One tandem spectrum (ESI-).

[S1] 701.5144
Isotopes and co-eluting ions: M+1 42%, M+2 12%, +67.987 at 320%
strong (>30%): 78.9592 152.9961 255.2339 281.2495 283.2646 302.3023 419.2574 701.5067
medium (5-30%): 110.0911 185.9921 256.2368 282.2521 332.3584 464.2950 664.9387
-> PA 18:0_18:1, C39H75O8P, [M-H]-; phosphatidic acid by its class-specific fragments. Retention time: 967 s. CE 40.
Fragment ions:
  78.9592 = O3P-
  152.9961 = C3H6O5P-
  255.2339 = C16H31O2-
  281.2495 = C18H33O2-
  283.2646 = C18H35O2-
  419.2574 = C21H40O6P-
  701.5067 = C39H74O8P- (precursor)

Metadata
Sample origin: Mus musculus
Acquired on: Thermo Q Exactive HF hybrid Orbitrap
Sample: material: anterior cingulate cortex; genotype: FMR1 knockout; chromatography: Reversed phase; Thermo Hypersil GOLD aQ (100 x 2.1mm,1.9um); treatment: KO; sample source: Anterior Cingulate Cortex
Title: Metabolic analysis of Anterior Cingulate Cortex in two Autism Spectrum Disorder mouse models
